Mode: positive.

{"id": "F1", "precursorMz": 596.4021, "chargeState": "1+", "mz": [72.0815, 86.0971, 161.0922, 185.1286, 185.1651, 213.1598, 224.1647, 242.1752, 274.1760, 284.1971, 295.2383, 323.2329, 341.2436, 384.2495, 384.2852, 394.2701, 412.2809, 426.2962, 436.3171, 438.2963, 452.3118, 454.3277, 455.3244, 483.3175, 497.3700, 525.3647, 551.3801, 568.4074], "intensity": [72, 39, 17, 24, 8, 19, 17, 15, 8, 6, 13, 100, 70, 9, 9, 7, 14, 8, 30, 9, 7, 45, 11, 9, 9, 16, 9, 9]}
Ion C30H54N5O7+, likely [M+H]+ of C30H53N5O7; structure open. Likely class: Peptidomimetics. Estimated probability 1.00. Observed at 49.1 min.
Annotated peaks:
  m/z 568.4074 C29H54N5O6+ (CO lost)
  m/z 551.3801 C29H51N4O6+ (CH3NO lost)
  m/z 525.3647 C27H49N4O6+ (C3H5NO lost)
  m/z 497.3700 C26H49N4O5+ (C4H5NO2 lost)
  m/z 483.3175 C24H43N4O6+
  m/z 455.3244 C23H43N4O5+
  m/z 454.3277 C24H44N3O5+
  m/z 452.3118 C24H42N3O5+
  m/z 438.2963 C23H40N3O5+
  m/z 436.3171 C24H42N3O4+
  m/z 426.2962 C22H40N3O5+
  m/z 412.2809 C21H38N3O5+
  m/z 394.2701 C21H36N3O4+
  m/z 384.2852 C20H38N3O4+
  m/z 384.2495 C19H34N3O5+
  m/z 341.2436 C18H33N2O4+
  m/z 323.2329 C18H31N2O3+
  m/z 295.2383 C17H31N2O2+
  m/z 284.1971 C14H26N3O3+
  m/z 274.1760 C12H24N3O4+
  m/z 242.1752 C13H24NO3+
  m/z 224.1647 C13H22NO2+
  m/z 213.1598 C11H21N2O2+
  m/z 185.1651 C10H21N2O+
  m/z 185.1286 C9H17N2O2+
  m/z 161.0922 C6H13N2O3+
  m/z 86.0971 C5H12N+
  m/z 72.0815 C4H10N+

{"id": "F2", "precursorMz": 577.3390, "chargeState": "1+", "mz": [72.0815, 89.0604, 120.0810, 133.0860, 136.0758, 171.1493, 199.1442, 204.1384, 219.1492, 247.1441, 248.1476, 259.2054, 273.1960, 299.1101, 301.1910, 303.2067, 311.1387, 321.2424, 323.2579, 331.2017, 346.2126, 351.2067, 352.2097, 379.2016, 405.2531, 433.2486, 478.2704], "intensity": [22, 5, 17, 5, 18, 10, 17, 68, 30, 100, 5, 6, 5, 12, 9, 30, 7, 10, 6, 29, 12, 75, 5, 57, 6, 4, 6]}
Ion C33H45N4O5+, likely [M+H]+ of C33H44N4O5; structure open. Likely class: Carboxylic acids and derivatives. Estimated probability 0.99. Observed at 47.9 min.
Annotated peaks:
  m/z 478.2704 C28H36N3O4+ (C5H9NO lost)
  m/z 433.2486 C27H33N2O3+
  m/z 405.2531 C26H33N2O2+
  m/z 379.2016 C23H27N2O3+
  m/z 351.2067 C22H27N2O2+
  m/z 346.2126 C19H28N3O3+
  m/z 331.2017 C19H27N2O3+
  m/z 321.2424 C20H33O3+
  m/z 311.1387 C18H19N2O3+
  m/z 303.2067 C18H27N2O2+
  m/z 301.1910 C18H25N2O2+
  m/z 273.1960 C17H25N2O+
  m/z 247.1441 C14H19N2O2+
  m/z 219.1492 C13H19N2O+
  m/z 204.1384 C13H18NO+
  m/z 199.1442 C10H19N2O2+
  m/z 171.1493 C9H19N2O+
  m/z 136.0758 C8H10NO+
  m/z 120.0810 C8H10N+
  m/z 72.0815 C4H10N+
Ranked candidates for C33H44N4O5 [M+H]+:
  CC(C)=CCOc1ccc(CC2NC(=O)C(C(C)C)NC(=O)C(C(C)C)NC(=O)C(Cc3ccccc3)NC2=O)cc1 (in silico) (10%)
  CC(C)=CCOc1ccc(CC2NC(=O)C(Cc3ccccc3)NC(=O)C(C(C)C)NC(=O)C(C(C)C)NC2=O)cc1 (in silico) (4%)
  other (86%)

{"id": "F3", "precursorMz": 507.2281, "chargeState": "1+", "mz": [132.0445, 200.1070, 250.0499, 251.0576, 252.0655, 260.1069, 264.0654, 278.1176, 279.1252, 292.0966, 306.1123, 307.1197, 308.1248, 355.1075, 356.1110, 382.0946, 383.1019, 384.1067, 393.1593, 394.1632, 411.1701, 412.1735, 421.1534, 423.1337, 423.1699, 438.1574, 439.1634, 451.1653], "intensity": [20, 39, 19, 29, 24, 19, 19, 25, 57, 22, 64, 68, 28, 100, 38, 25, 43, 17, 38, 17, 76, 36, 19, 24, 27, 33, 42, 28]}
Ion C32H31N2O4+, likely [M+H]+ of C32H30N2O4; structure open. Estimated probability 0.95. Observed at 49.0 min.
Annotated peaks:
  m/z 451.1653 C28H23N2O4+ (C4H8 lost)
  m/z 438.1574 C27H22N2O4+•
  m/z 423.1699 C27H23N2O3+ (C5H8O lost)
  m/z 423.1337 C26H19N2O4+ (C6H12 lost)
  m/z 411.1701 C26H23N2O3+ (C6H8O lost)
  m/z 393.1593 C26H21N2O2+
  m/z 382.0946 C23H14N2O4+•
  m/z 355.1075 C22H15N2O3+
  m/z 306.1123 C19H16NO3+
  m/z 292.0966 C18H14NO3+
  m/z 279.1252 C18H17NO2+•
  m/z 278.1176 C18H16NO2+
  m/z 264.0654 C16H10NO3+
  m/z 260.1069 C18H14NO+
  m/z 252.0655 C15H10NO3+
  m/z 251.0576 C15H9NO3+•
  m/z 250.0499 C15H8NO3+
  m/z 200.1070 C13H14NO+
  m/z 132.0445 C8H6NO+
Ranked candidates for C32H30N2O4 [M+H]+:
  Asterriquinone CT5, CC(C)=CCc1[nH]c2ccccc2c1C1=C(O)C(=O)C(c2c(CC=C(C)C)[nH]c3ccccc23)=C(O)C1=O (16%)
  CC(C)=CCc1ccc2c(C3=C(O)C(=O)C(c4c(CC=C(C)C)[nH]c5ccccc45)=C(O)C3=O)c[nH]c2c1 (7%)
  Demethylasterriquinone B1, C=CC(C)(C)c1[nH]c2ccccc2c1C1=C(O)C(=O)C(c2c[nH]c3c(CC=C(C)C)cccc23)=C(O)C1=O (4%)
  other (73%)

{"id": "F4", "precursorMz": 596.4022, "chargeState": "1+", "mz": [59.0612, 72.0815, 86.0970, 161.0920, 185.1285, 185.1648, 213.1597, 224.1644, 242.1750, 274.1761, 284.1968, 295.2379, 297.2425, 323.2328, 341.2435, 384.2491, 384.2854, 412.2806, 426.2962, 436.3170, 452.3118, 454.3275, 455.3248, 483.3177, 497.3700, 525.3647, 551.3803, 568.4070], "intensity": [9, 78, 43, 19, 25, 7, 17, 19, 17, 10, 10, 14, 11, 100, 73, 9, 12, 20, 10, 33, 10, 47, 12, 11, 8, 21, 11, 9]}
Ion C30H54N5O7+, likely [M+H]+ of C30H53N5O7; structure open. Likely class: Peptidomimetics. Estimated probability 1.00. Observed at 48.0 min.
Annotated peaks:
  m/z 568.4070 C29H54N5O6+ (CO lost)
  m/z 551.3803 C29H51N4O6+ (CH3NO lost)
  m/z 525.3647 C27H49N4O6+ (C3H5NO lost)
  m/z 497.3700 C26H49N4O5+ (C4H5NO2 lost)
  m/z 483.3177 C24H43N4O6+
  m/z 455.3248 C23H43N4O5+
  m/z 454.3275 C24H44N3O5+
  m/z 452.3118 C24H42N3O5+
  m/z 436.3170 C24H42N3O4+
  m/z 426.2962 C22H40N3O5+
  m/z 412.2806 C21H38N3O5+
  m/z 384.2854 C20H38N3O4+
  m/z 384.2491 C19H34N3O5+
  m/z 341.2435 C18H33N2O4+
  m/z 297.2425 C18H33O3+
  m/z 295.2379 C17H31N2O2+
  m/z 284.1968 C14H26N3O3+
  m/z 274.1761 C12H24N3O4+
  m/z 242.1750 C13H24NO3+
  m/z 224.1644 C13H22NO2+
  m/z 213.1597 C11H21N2O2+
  m/z 185.1648 C10H21N2O+
  m/z 185.1285 C9H17N2O2+
  m/z 161.0920 C6H13N2O3+
  m/z 86.0970 C5H12N+
  m/z 72.0815 C4H10N+
  m/z 59.0612 C2H7N2+

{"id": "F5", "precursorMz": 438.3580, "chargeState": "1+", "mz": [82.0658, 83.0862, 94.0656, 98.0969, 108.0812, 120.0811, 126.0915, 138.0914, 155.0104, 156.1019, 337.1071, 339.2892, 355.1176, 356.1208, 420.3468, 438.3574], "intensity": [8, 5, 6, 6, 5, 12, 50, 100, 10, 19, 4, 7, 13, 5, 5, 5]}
Ion formula C26H48NO4+; adduct and structure open. Estimated probability 0.98. Observed at 48.2 min.
Annotated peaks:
  m/z 438.3574 precursor
  m/z 420.3468 C26H46NO3+ (H2O lost)
  m/z 339.2892 C21H39O3+ (C5H9NO lost)
  m/z 156.1019 C8H14NO2+
  m/z 138.0914 C8H12NO+
  m/z 126.0915 C7H12NO+
  m/z 120.0811 C8H10N+
  m/z 108.0812 C7H10N+
  m/z 98.0969 C6H12N+
  m/z 94.0656 C6H8N+
  m/z 83.0862 C6H11+
  m/z 82.0658 C5H8N+

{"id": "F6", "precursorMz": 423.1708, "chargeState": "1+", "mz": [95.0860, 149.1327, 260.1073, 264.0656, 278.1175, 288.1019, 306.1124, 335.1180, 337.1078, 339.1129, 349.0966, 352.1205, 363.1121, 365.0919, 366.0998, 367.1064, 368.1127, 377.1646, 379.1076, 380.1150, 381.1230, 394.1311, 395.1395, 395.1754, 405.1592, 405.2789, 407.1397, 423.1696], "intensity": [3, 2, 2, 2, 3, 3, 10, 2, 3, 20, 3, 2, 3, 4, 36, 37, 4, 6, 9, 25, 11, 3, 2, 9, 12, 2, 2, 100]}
Precursor ion composition C20H20FN8O2+; no structure assigned. Observed at 49.1 min.
Annotated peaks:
  m/z 423.1696 precursor
  m/z 407.1397 C19H16FN8O2+ (CH4 lost)
  m/z 405.1592 C20H18FN8O+ (H2O lost)
  m/z 395.1754 C19H20FN8O+ (CO lost)
  m/z 395.1395 C18H16FN8O2+ (C2H4 lost)
  m/z 381.1230 C17H14FN8O2+ (C3H6 lost)
  m/z 380.1150 C17H13FN8O2+•
  m/z 379.1076 C17H12FN8O2+ (C3H8 lost)
  m/z 377.1646 C19H18FN8+ (CH2O2 lost)
  m/z 367.1064 C16H12FN8O2+ (C4H8 lost)
  m/z 366.0998 C16H11FN8O2+•
  m/z 365.0919 C16H10FN8O2+ (C4H10 lost)
  m/z 363.1121 C17H12FN8O+ (C3H8O lost)
  m/z 349.0966 C16H10FN8O+ (C4H10O lost)
  m/z 339.1129 C15H12FN8O+ (C5H8O lost)
  m/z 335.1180 C16H12FN8+ (C4H8O2 lost)
  m/z 306.1124 C12H13FN7O2+
  m/z 264.0656 C9H7FN7O2+
  m/z 95.0860 C7H11+

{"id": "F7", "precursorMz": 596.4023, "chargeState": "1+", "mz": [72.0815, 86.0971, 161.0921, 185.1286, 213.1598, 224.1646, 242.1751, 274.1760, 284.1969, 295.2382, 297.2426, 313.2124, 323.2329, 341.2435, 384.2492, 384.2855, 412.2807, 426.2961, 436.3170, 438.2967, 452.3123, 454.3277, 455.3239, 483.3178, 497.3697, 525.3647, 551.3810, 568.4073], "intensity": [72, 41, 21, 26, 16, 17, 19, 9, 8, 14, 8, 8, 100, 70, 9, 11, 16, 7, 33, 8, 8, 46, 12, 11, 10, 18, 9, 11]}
Ion C30H54N5O7+, likely [M+H]+ of C30H53N5O7; structure open. Likely class: Peptidomimetics. Estimated probability 1.00. Observed at 48.3 min.
Annotated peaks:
  m/z 568.4073 C29H54N5O6+ (CO lost)
  m/z 551.3810 C29H51N4O6+ (CH3NO lost)
  m/z 525.3647 C27H49N4O6+ (C3H5NO lost)
  m/z 497.3697 C26H49N4O5+ (C4H5NO2 lost)
  m/z 483.3178 C24H43N4O6+
  m/z 455.3239 C23H43N4O5+
  m/z 454.3277 C24H44N3O5+
  m/z 452.3123 C24H42N3O5+
  m/z 438.2967 C23H40N3O5+
  m/z 436.3170 C24H42N3O4+
  m/z 426.2961 C22H40N3O5+
  m/z 412.2807 C21H38N3O5+
  m/z 384.2855 C20H38N3O4+
  m/z 384.2492 C19H34N3O5+
  m/z 341.2435 C18H33N2O4+
  m/z 323.2329 C18H31N2O3+
  m/z 313.2124 C16H29N2O4+
  m/z 297.2426 C18H33O3+
  m/z 295.2382 C17H31N2O2+
  m/z 284.1969 C14H26N3O3+
  m/z 274.1760 C12H24N3O4+
  m/z 242.1751 C13H24NO3+
  m/z 224.1646 C13H22NO2+
  m/z 213.1598 C11H21N2O2+
  m/z 185.1286 C9H17N2O2+
  m/z 161.0921 C6H13N2O3+
  m/z 86.0971 C5H12N+
  m/z 72.0815 C4H10N+

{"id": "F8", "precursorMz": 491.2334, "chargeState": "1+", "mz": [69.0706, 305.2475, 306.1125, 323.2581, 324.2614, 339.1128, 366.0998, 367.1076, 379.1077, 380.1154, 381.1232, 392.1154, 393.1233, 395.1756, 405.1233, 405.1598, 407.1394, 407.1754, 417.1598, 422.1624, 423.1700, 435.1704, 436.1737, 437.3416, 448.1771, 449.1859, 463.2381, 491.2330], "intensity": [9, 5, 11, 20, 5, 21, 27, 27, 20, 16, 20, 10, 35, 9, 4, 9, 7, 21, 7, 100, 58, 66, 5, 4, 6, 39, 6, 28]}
Ion formula C32H31N2O3+; adduct and structure open. Likely class: Prenol lipids. Estimated probability 0.99. Observed at 48.7 min.
Annotated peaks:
  m/z 491.2330 precursor
  m/z 463.2381 C31H31N2O2+ (CO lost)
  m/z 449.1859 C29H25N2O3+ (C3H6 lost)
  m/z 435.1704 C28H23N2O3+ (C4H8 lost)
  m/z 423.1700 C27H23N2O3+ (C5H8 lost)
  m/z 422.1624 C27H22N2O3+•
  m/z 417.1598 C28H21N2O2+ (C4H10O lost)
  m/z 407.1754 C27H23N2O2+ (C5H8O lost)
  m/z 407.1394 C26H19N2O3+ (C6H12 lost)
  m/z 405.1598 C27H21N2O2+ (C5H10O lost)
  m/z 405.1233 C26H17N2O3+ (C6H14 lost)
  m/z 395.1756 C26H23N2O2+ (C6H8O lost)
  m/z 393.1233 C25H17N2O3+ (C7H14 lost)
  m/z 381.1232 C24H17N2O3+
  m/z 380.1154 C24H16N2O3+•
  m/z 379.1077 C24H15N2O3+
  m/z 367.1076 C23H15N2O3+
  m/z 366.0998 C23H14N2O3+•
  m/z 339.1128 C22H15N2O2+
  m/z 306.1125 C19H16NO3+
  m/z 69.0706 C5H9+

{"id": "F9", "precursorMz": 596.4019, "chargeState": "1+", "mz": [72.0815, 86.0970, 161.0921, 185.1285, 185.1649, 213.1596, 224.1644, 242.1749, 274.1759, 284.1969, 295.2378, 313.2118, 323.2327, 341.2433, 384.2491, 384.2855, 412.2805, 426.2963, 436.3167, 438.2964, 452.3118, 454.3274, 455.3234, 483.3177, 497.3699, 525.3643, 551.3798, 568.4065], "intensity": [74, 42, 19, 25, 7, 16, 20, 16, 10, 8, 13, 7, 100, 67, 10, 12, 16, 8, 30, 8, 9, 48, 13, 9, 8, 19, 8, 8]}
Ion C30H54N5O7+, likely [M+H]+ of C30H53N5O7; structure open. Likely class: Peptidomimetics. Estimated probability 1.00. Observed at 48.8 min.
Annotated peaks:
  m/z 568.4065 C29H54N5O6+ (CO lost)
  m/z 551.3798 C29H51N4O6+ (CH3NO lost)
  m/z 525.3643 C27H49N4O6+ (C3H5NO lost)
  m/z 497.3699 C26H49N4O5+ (C4H5NO2 lost)
  m/z 483.3177 C24H43N4O6+
  m/z 455.3234 C23H43N4O5+
  m/z 454.3274 C24H44N3O5+
  m/z 452.3118 C24H42N3O5+
  m/z 438.2964 C23H40N3O5+
  m/z 436.3167 C24H42N3O4+
  m/z 426.2963 C22H40N3O5+
  m/z 412.2805 C21H38N3O5+
  m/z 384.2855 C20H38N3O4+
  m/z 384.2491 C19H34N3O5+
  m/z 284.1969 C14H26N3O3+
  m/z 274.1759 C12H24N3O4+
  m/z 242.1749 C13H24NO3+
  m/z 224.1644 C13H22NO2+
  m/z 213.1596 C11H21N2O2+
  m/z 185.1649 C10H21N2O+
  m/z 185.1285 C9H17N2O2+
  m/z 161.0921 C6H13N2O3+
  m/z 86.0970 C5H12N+
  m/z 72.0815 C4H10N+

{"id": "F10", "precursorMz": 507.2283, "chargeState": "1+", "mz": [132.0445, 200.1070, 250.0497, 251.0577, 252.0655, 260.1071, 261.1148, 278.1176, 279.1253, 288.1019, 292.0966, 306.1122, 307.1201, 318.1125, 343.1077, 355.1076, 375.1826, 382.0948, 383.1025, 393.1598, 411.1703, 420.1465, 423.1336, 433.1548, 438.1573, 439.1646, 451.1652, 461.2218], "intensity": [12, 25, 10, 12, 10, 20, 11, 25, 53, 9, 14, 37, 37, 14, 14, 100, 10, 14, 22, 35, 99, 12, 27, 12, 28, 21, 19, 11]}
Ion C32H31N2O4+, likely [M+H]+ of C32H30N2O4; structure open. Estimated probability 0.99. Observed at 49.3 min.
Annotated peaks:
  m/z 461.2218 C31H29N2O2+ (CH2O2 lost)
  m/z 451.1652 C28H23N2O4+ (C4H8 lost)
  m/z 438.1573 C27H22N2O4+•
  m/z 433.1548 C28H21N2O3+ (C4H10O lost)
  m/z 423.1336 C26H19N2O4+ (C6H12 lost)
  m/z 420.1465 C27H20N2O3+•
  m/z 411.1703 C26H23N2O3+ (C6H8O lost)
  m/z 393.1598 C26H21N2O2+
  m/z 383.1025 C23H15N2O4+
  m/z 382.0948 C23H14N2O4+•
  m/z 355.1076 C22H15N2O3+
  m/z 343.1077 C21H15N2O3+
  m/z 318.1125 C20H16NO3+
  m/z 307.1201 C19H17NO3+•
  m/z 306.1122 C19H16NO3+
  m/z 292.0966 C18H14NO3+
  m/z 288.1019 C19H14NO2+
  m/z 279.1253 C18H17NO2+•
  m/z 278.1176 C18H16NO2+
  m/z 261.1148 C18H15NO+•
  m/z 260.1071 C18H14NO+
  m/z 252.0655 C15H10NO3+
  m/z 251.0577 C15H9NO3+•
  m/z 250.0497 C15H8NO3+
  m/z 200.1070 C13H14NO+
  m/z 132.0445 C8H6NO+

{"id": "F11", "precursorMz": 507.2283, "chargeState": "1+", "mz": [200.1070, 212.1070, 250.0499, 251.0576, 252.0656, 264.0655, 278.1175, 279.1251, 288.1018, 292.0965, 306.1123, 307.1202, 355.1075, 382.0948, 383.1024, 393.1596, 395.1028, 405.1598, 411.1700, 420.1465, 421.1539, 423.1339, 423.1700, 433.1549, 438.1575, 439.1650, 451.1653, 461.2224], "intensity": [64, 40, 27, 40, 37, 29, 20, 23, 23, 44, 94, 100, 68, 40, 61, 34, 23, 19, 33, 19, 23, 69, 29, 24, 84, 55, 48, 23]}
Ion C32H31N2O4+, likely [M+H]+ of C32H30N2O4; structure open. Estimated probability 0.99. Observed at 48.0 min.
Annotated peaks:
  m/z 461.2224 C31H29N2O2+ (CH2O2 lost)
  m/z 451.1653 C28H23N2O4+ (C4H8 lost)
  m/z 439.1650 C27H23N2O4+ (C5H8 lost)
  m/z 438.1575 C27H22N2O4+•
  m/z 433.1549 C28H21N2O3+ (C4H10O lost)
  m/z 423.1700 C27H23N2O3+ (C5H8O lost)
  m/z 423.1339 C26H19N2O4+ (C6H12 lost)
  m/z 420.1465 C27H20N2O3+•
  m/z 411.1700 C26H23N2O3+ (C6H8O lost)
  m/z 405.1598 C27H21N2O2+
  m/z 395.1028 C24H15N2O4+
  m/z 393.1596 C26H21N2O2+
  m/z 383.1024 C23H15N2O4+
  m/z 382.0948 C23H14N2O4+•
  m/z 355.1075 C22H15N2O3+
  m/z 307.1202 C19H17NO3+•
  m/z 306.1123 C19H16NO3+
  m/z 292.0965 C18H14NO3+
  m/z 288.1018 C19H14NO2+
  m/z 279.1251 C18H17NO2+•
  m/z 278.1175 C18H16NO2+
  m/z 264.0655 C16H10NO3+
  m/z 252.0656 C15H10NO3+
  m/z 251.0576 C15H9NO3+•
  m/z 250.0499 C15H8NO3+
  m/z 212.1070 C14H14NO+
  m/z 200.1070 C13H14NO+
Ranked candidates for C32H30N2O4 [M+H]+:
  Asterriquinone CT5, CC(C)=CCc1[nH]c2ccccc2c1C1=C(O)C(=O)C(c2c(CC=C(C)C)[nH]c3ccccc23)=C(O)C1=O (16%)
  CC(C)=CCc1ccc2c(C3=C(O)C(=O)C(c4c(CC=C(C)C)[nH]c5ccccc45)=C(O)C3=O)c[nH]c2c1 (7%)
  Demethylasterriquinone B1, C=CC(C)(C)c1[nH]c2ccccc2c1C1=C(O)C(=O)C(c2c[nH]c3c(CC=C(C)C)cccc23)=C(O)C1=O (4%)
  other (73%)

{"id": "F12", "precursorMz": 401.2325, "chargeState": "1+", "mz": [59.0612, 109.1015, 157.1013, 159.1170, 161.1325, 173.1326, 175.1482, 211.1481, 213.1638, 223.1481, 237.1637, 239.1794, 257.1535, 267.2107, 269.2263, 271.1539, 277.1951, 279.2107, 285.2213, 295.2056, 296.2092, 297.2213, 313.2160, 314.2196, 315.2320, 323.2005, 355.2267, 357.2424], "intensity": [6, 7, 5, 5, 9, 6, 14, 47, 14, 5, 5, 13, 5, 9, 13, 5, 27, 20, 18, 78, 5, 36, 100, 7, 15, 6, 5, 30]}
Ion formula C24H33O5+; adduct and structure open. Likely class: Steroids and steroid derivatives. Estimated probability 1.00. Observed at 48.1 min.
Annotated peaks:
  m/z 357.2424 C23H33O3+ (CO2 lost)
  m/z 355.2267 C23H31O3+ (CH2O2 lost)
  m/z 323.2005 C22H27O2+ (C2H6O3 lost)
  m/z 315.2320 C21H31O2+ (C3H2O3 lost)
  m/z 313.2160 C21H29O2+ (C3H4O3 lost)
  m/z 297.2213 C21H29O+
  m/z 295.2056 C21H27O+
  m/z 285.2213 C20H29O+
  m/z 279.2107 C21H27+
  m/z 277.1951 C21H25+
  m/z 271.1539 C14H23O5+
  m/z 269.2263 C20H29+
  m/z 267.2107 C20H27+
  m/z 257.1535 C17H21O2+
  m/z 239.1794 C18H23+
  m/z 237.1637 C18H21+
  m/z 223.1481 C17H19+
  m/z 213.1638 C16H21+
  m/z 211.1481 C16H19+
  m/z 175.1482 C13H19+
  m/z 173.1326 C13H17+
  m/z 161.1325 C12H17+
  m/z 159.1170 C12H15+
  m/z 157.1013 C12H13+
  m/z 109.1015 C8H13+

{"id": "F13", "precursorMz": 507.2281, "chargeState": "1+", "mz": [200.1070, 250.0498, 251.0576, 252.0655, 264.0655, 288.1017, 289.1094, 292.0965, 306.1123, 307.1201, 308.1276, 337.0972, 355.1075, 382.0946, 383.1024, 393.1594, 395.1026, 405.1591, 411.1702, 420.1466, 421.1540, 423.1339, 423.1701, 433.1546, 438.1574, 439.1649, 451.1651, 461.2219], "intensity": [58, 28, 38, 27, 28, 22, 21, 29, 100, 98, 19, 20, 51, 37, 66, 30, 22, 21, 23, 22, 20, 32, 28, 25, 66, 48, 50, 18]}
Ion C32H31N2O4+, likely [M+H]+ of C32H30N2O4; structure open. Estimated probability 0.99. Observed at 48.8 min.
Annotated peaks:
  m/z 461.2219 C31H29N2O2+ (CH2O2 lost)
  m/z 451.1651 C28H23N2O4+ (C4H8 lost)
  m/z 439.1649 C27H23N2O4+ (C5H8 lost)
  m/z 438.1574 C27H22N2O4+•
  m/z 433.1546 C28H21N2O3+ (C4H10O lost)
  m/z 423.1701 C27H23N2O3+ (C5H8O lost)
  m/z 423.1339 C26H19N2O4+ (C6H12 lost)
  m/z 420.1466 C27H20N2O3+•
  m/z 411.1702 C26H23N2O3+ (C6H8O lost)
  m/z 395.1026 C24H15N2O4+
  m/z 393.1594 C26H21N2O2+
  m/z 383.1024 C23H15N2O4+
  m/z 382.0946 C23H14N2O4+•
  m/z 355.1075 C22H15N2O3+
  m/z 337.0972 C22H13N2O2+
  m/z 307.1201 C19H17NO3+•
  m/z 306.1123 C19H16NO3+
  m/z 292.0965 C18H14NO3+
  m/z 289.1094 C19H15NO2+•
  m/z 288.1017 C19H14NO2+
  m/z 264.0655 C16H10NO3+
  m/z 252.0655 C15H10NO3+
  m/z 251.0576 C15H9NO3+•
  m/z 250.0498 C15H8NO3+
  m/z 200.1070 C13H14NO+
Ranked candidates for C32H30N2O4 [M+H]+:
  Asterriquinone CT5, CC(C)=CCc1[nH]c2ccccc2c1C1=C(O)C(=O)C(c2c(CC=C(C)C)[nH]c3ccccc23)=C(O)C1=O (16%)
  CC(C)=CCc1ccc2c(C3=C(O)C(=O)C(c4c(CC=C(C)C)[nH]c5ccccc45)=C(O)C3=O)c[nH]c2c1 (7%)
  Demethylasterriquinone B1, C=CC(C)(C)c1[nH]c2ccccc2c1C1=C(O)C(=O)C(c2c[nH]c3c(CC=C(C)C)cccc23)=C(O)C1=O (4%)
  other (73%)

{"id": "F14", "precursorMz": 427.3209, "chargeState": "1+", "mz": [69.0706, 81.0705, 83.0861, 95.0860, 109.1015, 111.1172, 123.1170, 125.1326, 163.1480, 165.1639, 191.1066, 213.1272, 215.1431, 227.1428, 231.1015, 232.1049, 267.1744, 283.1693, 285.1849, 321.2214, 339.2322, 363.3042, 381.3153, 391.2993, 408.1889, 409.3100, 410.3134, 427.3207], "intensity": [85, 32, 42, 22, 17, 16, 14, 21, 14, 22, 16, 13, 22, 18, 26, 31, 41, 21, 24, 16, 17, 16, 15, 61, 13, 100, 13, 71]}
Ion formula C28H43O3+; adduct and structure open. Estimated probability 0.99. Observed at 48.1 min.
Annotated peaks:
  m/z 427.3207 precursor
  m/z 409.3100 C28H41O2+ (H2O lost)
  m/z 391.2993 C28H39O+ (2 H2O lost)
  m/z 381.3153 C27H41O+ (CH2O2 lost)
  m/z 363.3042 C27H39+ (CH2O2 + H2O lost)
  m/z 339.2322 C23H31O2+ (C5H12O lost)
  m/z 285.1849 C19H25O2+
  m/z 283.1693 C19H23O2+
  m/z 267.1744 C19H23O+
  m/z 231.1015 C14H15O3+
  m/z 227.1428 C16H19O+
  m/z 215.1431 C15H19O+
  m/z 213.1272 C15H17O+
  m/z 191.1066 C12H15O2+
  m/z 165.1639 C12H21+
  m/z 163.1480 C12H19+
  m/z 125.1326 C9H17+
  m/z 123.1170 C9H15+
  m/z 111.1172 C8H15+
  m/z 109.1015 C8H13+
  m/z 95.0860 C7H11+
  m/z 83.0861 C6H11+
  m/z 81.0705 C6H9+
  m/z 69.0706 C5H9+

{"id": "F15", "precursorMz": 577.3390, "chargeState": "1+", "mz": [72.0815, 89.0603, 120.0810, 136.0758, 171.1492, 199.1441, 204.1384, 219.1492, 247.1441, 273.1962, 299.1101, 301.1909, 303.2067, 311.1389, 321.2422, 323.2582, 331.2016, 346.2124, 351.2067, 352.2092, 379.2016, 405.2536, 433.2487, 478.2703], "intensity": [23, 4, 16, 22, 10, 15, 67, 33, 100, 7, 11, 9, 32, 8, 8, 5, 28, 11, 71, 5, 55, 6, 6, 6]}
Ion C33H45N4O5+, likely [M+H]+ of C33H44N4O5; structure open. Likely class: Carboxylic acids and derivatives. Estimated probability 0.99. Observed at 48.2 min.
Annotated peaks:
  m/z 478.2703 C28H36N3O4+ (C5H9NO lost)
  m/z 433.2487 C27H33N2O3+
  m/z 405.2536 C26H33N2O2+
  m/z 379.2016 C23H27N2O3+
  m/z 351.2067 C22H27N2O2+
  m/z 346.2124 C19H28N3O3+
  m/z 331.2016 C19H27N2O3+
  m/z 323.2582 C20H35O3+
  m/z 311.1389 C18H19N2O3+
  m/z 303.2067 C18H27N2O2+
  m/z 301.1909 C18H25N2O2+
  m/z 273.1962 C17H25N2O+
  m/z 247.1441 C14H19N2O2+
  m/z 219.1492 C13H19N2O+
  m/z 204.1384 C13H18NO+
  m/z 199.1441 C10H19N2O2+
  m/z 171.1492 C9H19N2O+
  m/z 136.0758 C8H10NO+
  m/z 120.0810 C8H10N+
  m/z 72.0815 C4H10N+
Ranked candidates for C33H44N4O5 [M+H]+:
  CC(C)=CCOc1ccc(CC2NC(=O)C(C(C)C)NC(=O)C(C(C)C)NC(=O)C(Cc3ccccc3)NC2=O)cc1 (in silico) (10%)
  CC(C)=CCOc1ccc(CC2NC(=O)C(Cc3ccccc3)NC(=O)C(C(C)C)NC(=O)C(C(C)C)NC2=O)cc1 (in silico) (4%)
  other (86%)

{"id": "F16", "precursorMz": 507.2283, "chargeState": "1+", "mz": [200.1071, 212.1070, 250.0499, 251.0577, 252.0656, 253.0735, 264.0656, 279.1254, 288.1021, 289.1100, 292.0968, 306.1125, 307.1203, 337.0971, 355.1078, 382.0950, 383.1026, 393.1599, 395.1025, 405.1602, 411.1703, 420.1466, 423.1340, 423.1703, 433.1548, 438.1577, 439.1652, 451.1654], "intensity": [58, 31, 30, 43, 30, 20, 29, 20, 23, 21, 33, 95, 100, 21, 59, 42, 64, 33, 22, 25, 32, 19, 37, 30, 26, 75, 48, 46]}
Ion C32H31N2O4+, likely [M+H]+ of C32H30N2O4; structure open. Estimated probability 0.99. Observed at 48.2 min.
Annotated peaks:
  m/z 451.1654 C28H23N2O4+ (C4H8 lost)
  m/z 439.1652 C27H23N2O4+ (C5H8 lost)
  m/z 438.1577 C27H22N2O4+•
  m/z 433.1548 C28H21N2O3+ (C4H10O lost)
  m/z 423.1703 C27H23N2O3+ (C5H8O lost)
  m/z 423.1340 C26H19N2O4+ (C6H12 lost)
  m/z 420.1466 C27H20N2O3+•
  m/z 411.1703 C26H23N2O3+ (C6H8O lost)
  m/z 405.1602 C27H21N2O2+
  m/z 395.1025 C24H15N2O4+
  m/z 393.1599 C26H21N2O2+
  m/z 383.1026 C23H15N2O4+
  m/z 382.0950 C23H14N2O4+•
  m/z 355.1078 C22H15N2O3+
  m/z 337.0971 C22H13N2O2+
  m/z 307.1203 C19H17NO3+•
  m/z 306.1125 C19H16NO3+
  m/z 292.0968 C18H14NO3+
  m/z 289.1100 C19H15NO2+•
  m/z 288.1021 C19H14NO2+
  m/z 279.1254 C18H17NO2+•
  m/z 264.0656 C16H10NO3+
  m/z 253.0735 C15H11NO3+•
  m/z 252.0656 C15H10NO3+
  m/z 251.0577 C15H9NO3+•
  m/z 250.0499 C15H8NO3+
  m/z 212.1070 C14H14NO+
  m/z 200.1071 C13H14NO+
Ranked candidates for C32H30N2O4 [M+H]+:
  Asterriquinone CT5, CC(C)=CCc1[nH]c2ccccc2c1C1=C(O)C(=O)C(c2c(CC=C(C)C)[nH]c3ccccc23)=C(O)C1=O (16%)
  CC(C)=CCc1ccc2c(C3=C(O)C(=O)C(c4c(CC=C(C)C)[nH]c5ccccc45)=C(O)C3=O)c[nH]c2c1 (7%)
  Demethylasterriquinone B1, C=CC(C)(C)c1[nH]c2ccccc2c1C1=C(O)C(=O)C(c2c[nH]c3c(CC=C(C)C)cccc23)=C(O)C1=O (4%)
  other (73%)

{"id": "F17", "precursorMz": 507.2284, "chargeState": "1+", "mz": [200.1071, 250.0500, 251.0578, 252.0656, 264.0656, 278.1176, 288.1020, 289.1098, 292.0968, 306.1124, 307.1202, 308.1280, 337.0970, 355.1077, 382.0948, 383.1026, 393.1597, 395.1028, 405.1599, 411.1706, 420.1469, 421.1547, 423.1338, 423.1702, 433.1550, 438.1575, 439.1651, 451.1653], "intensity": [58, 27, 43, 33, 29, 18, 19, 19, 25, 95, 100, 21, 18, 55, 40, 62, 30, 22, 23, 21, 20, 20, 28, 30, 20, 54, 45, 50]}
Ion C32H31N2O4+, likely [M+H]+ of C32H30N2O4; structure open. Estimated probability 0.99. Observed at 48.5 min.
Annotated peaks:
  m/z 451.1653 C28H23N2O4+ (C4H8 lost)
  m/z 439.1651 C27H23N2O4+ (C5H8 lost)
  m/z 438.1575 C27H22N2O4+•
  m/z 433.1550 C28H21N2O3+ (C4H10O lost)
  m/z 423.1702 C27H23N2O3+ (C5H8O lost)
  m/z 423.1338 C26H19N2O4+ (C6H12 lost)
  m/z 421.1547 C27H21N2O3+ (C5H10O lost)
  m/z 420.1469 C27H20N2O3+•
  m/z 411.1706 C26H23N2O3+ (C6H8O lost)
  m/z 405.1599 C27H21N2O2+
  m/z 395.1028 C24H15N2O4+
  m/z 393.1597 C26H21N2O2+
  m/z 383.1026 C23H15N2O4+
  m/z 382.0948 C23H14N2O4+•
  m/z 355.1077 C22H15N2O3+
  m/z 337.0970 C22H13N2O2+
  m/z 308.1280 C19H18NO3+
  m/z 307.1202 C19H17NO3+•
  m/z 306.1124 C19H16NO3+
  m/z 292.0968 C18H14NO3+
  m/z 289.1098 C19H15NO2+•
  m/z 288.1020 C19H14NO2+
  m/z 278.1176 C18H16NO2+
  m/z 264.0656 C16H10NO3+
  m/z 252.0656 C15H10NO3+
  m/z 251.0578 C15H9NO3+•
  m/z 250.0500 C15H8NO3+
  m/z 200.1071 C13H14NO+
Ranked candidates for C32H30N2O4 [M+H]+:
  Asterriquinone CT5, CC(C)=CCc1[nH]c2ccccc2c1C1=C(O)C(=O)C(c2c(CC=C(C)C)[nH]c3ccccc23)=C(O)C1=O (16%)
  CC(C)=CCc1ccc2c(C3=C(O)C(=O)C(c4c(CC=C(C)C)[nH]c5ccccc45)=C(O)C3=O)c[nH]c2c1 (7%)
  Demethylasterriquinone B1, C=CC(C)(C)c1[nH]c2ccccc2c1C1=C(O)C(=O)C(c2c[nH]c3c(CC=C(C)C)cccc23)=C(O)C1=O (4%)
  other (73%)

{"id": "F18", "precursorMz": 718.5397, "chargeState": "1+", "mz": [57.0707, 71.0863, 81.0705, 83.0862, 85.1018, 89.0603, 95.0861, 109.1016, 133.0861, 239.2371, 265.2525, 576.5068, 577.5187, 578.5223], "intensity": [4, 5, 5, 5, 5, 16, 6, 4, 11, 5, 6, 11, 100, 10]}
Level 3: PE 34:1 | C39H76NO8P | [M+H]+. Observed at 48.3 min.
Annotated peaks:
  m/z 577.5187 C37H69O4+
  m/z 265.2525 C18H33O+
  m/z 239.2371 C16H31O+
  m/z 109.1016 C8H13+
  m/z 95.0861 C7H11+
  m/z 85.1018 C6H13+
  m/z 83.0862 C6H11+
  m/z 81.0705 C6H9+
  m/z 71.0863 C5H11+
  m/z 57.0707 C4H9+

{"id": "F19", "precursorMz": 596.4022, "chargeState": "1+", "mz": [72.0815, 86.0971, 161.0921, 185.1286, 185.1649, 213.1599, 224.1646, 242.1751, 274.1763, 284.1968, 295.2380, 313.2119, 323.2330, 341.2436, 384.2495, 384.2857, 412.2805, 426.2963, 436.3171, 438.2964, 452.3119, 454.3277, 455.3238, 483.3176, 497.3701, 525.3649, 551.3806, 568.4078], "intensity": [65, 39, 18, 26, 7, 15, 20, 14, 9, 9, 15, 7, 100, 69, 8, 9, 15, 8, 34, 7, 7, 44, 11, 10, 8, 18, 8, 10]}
Ion C30H54N5O7+, likely [M+H]+ of C30H53N5O7; structure open. Likely class: Peptidomimetics. Estimated probability 1.00. Observed at 48.6 min.
Annotated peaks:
  m/z 568.4078 C29H54N5O6+ (CO lost)
  m/z 551.3806 C29H51N4O6+ (CH3NO lost)
  m/z 525.3649 C27H49N4O6+ (C3H5NO lost)
  m/z 497.3701 C26H49N4O5+ (C4H5NO2 lost)
  m/z 483.3176 C24H43N4O6+
  m/z 455.3238 C23H43N4O5+
  m/z 454.3277 C24H44N3O5+
  m/z 452.3119 C24H42N3O5+
  m/z 438.2964 C23H40N3O5+
  m/z 436.3171 C24H42N3O4+
  m/z 426.2963 C22H40N3O5+
  m/z 412.2805 C21H38N3O5+
  m/z 384.2857 C20H38N3O4+
  m/z 384.2495 C19H34N3O5+
  m/z 341.2436 C18H33N2O4+
  m/z 323.2330 C18H31N2O3+
  m/z 295.2380 C17H31N2O2+
  m/z 284.1968 C14H26N3O3+
  m/z 274.1763 C12H24N3O4+
  m/z 242.1751 C13H24NO3+
  m/z 224.1646 C13H22NO2+
  m/z 213.1599 C11H21N2O2+
  m/z 185.1649 C10H21N2O+
  m/z 185.1286 C9H17N2O2+
  m/z 161.0921 C6H13N2O3+
  m/z 86.0971 C5H12N+
  m/z 72.0815 C4H10N+

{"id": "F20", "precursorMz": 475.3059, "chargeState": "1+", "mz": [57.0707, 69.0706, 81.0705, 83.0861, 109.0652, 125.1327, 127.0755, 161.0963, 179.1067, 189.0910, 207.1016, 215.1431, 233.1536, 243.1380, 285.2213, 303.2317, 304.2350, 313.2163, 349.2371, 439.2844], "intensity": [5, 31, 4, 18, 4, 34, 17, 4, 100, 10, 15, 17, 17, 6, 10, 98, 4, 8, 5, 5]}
Ion formula C28H43O6+; adduct and structure open. Likely class: Prenol lipids. Estimated probability 0.94. Observed at 49.3 min.
Annotated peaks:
  m/z 439.2844 C28H39O4+ (2 H2O lost)
  m/z 349.2371 C21H33O4+
  m/z 313.2163 C21H29O2+
  m/z 303.2317 C20H31O2+
  m/z 285.2213 C20H29O+
  m/z 243.1380 C16H19O2+
  m/z 233.1536 C15H21O2+
  m/z 215.1431 C15H19O+
  m/z 207.1016 C12H15O3+
  m/z 189.0910 C12H13O2+
  m/z 179.1067 C11H15O2+
  m/z 161.0963 C11H13O+
  m/z 127.0755 C7H11O2+
  m/z 125.1327 C9H17+
  m/z 109.0652 C7H9O+
  m/z 83.0861 C6H11+
  m/z 81.0705 C6H9+
  m/z 69.0706 C5H9+
  m/z 57.0707 C4H9+

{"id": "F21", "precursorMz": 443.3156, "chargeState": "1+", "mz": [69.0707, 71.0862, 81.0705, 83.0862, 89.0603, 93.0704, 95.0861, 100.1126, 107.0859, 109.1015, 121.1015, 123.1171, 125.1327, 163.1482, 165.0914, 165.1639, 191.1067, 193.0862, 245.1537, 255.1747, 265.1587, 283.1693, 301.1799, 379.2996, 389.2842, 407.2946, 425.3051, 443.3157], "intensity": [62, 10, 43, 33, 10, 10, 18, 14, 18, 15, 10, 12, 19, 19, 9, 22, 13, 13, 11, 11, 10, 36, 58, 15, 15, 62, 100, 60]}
Ion formula C28H43O4+; adduct and structure open. Estimated probability 1.00. Observed at 48.0 min.
Annotated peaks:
  m/z 443.3157 precursor
  m/z 425.3051 C28H41O3+ (H2O lost)
  m/z 407.2946 C28H39O2+ (2 H2O lost)
  m/z 389.2842 C28H37O+ (3 H2O lost)
  m/z 379.2996 C27H39O+ (CH2O2 + H2O lost)
  m/z 301.1799 C19H25O3+
  m/z 283.1693 C19H23O2+
  m/z 255.1747 C18H23O+
  m/z 245.1537 C16H21O2+
  m/z 193.0862 C11H13O3+
  m/z 191.1067 C12H15O2+
  m/z 165.1639 C12H21+
  m/z 165.0914 C10H13O2+
  m/z 163.1482 C12H19+
  m/z 125.1327 C9H17+
  m/z 123.1171 C9H15+
  m/z 121.1015 C9H13+
  m/z 109.1015 C8H13+
  m/z 107.0859 C8H11+
  m/z 95.0861 C7H11+
  m/z 93.0704 C7H9+
  m/z 83.0862 C6H11+
  m/z 81.0705 C6H9+
  m/z 71.0862 C5H11+
  m/z 69.0707 C5H9+

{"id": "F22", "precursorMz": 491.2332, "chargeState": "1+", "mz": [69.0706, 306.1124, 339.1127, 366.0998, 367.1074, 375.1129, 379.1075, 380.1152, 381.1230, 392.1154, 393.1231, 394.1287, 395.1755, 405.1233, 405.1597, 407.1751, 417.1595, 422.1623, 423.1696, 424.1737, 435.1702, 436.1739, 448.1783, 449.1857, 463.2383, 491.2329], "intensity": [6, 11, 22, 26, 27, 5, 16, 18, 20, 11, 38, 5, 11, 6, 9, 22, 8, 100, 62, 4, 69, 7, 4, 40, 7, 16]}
Ion formula C32H31N2O3+; adduct and structure open. Likely class: Prenol lipids. Estimated probability 0.99. Observed at 49.2 min.
Annotated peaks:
  m/z 491.2329 precursor
  m/z 463.2383 C31H31N2O2+ (CO lost)
  m/z 449.1857 C29H25N2O3+ (C3H6 lost)
  m/z 435.1702 C28H23N2O3+ (C4H8 lost)
  m/z 422.1623 C27H22N2O3+•
  m/z 417.1595 C28H21N2O2+ (C4H10O lost)
  m/z 407.1751 C27H23N2O2+ (C5H8O lost)
  m/z 405.1597 C27H21N2O2+ (C5H10O lost)
  m/z 405.1233 C26H17N2O3+ (C6H14 lost)
  m/z 395.1755 C26H23N2O2+ (C6H8O lost)
  m/z 393.1231 C25H17N2O3+ (C7H14 lost)
  m/z 392.1154 C25H16N2O3+•
  m/z 381.1230 C24H17N2O3+
  m/z 380.1152 C24H16N2O3+•
  m/z 379.1075 C24H15N2O3+
  m/z 375.1129 C25H15N2O2+
  m/z 367.1074 C23H15N2O3+
  m/z 366.0998 C23H14N2O3+•
  m/z 339.1127 C22H15N2O2+
  m/z 306.1124 C19H16NO3+
  m/z 69.0706 C5H9+

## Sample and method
Source: Aspergillus nidulans
Mass spectrometer: Q Exactive
Preparation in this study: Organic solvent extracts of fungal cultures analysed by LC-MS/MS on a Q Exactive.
Sample metadata: extract: organic solvent extract; genotype: wild type; strain: FGSC A4
Project: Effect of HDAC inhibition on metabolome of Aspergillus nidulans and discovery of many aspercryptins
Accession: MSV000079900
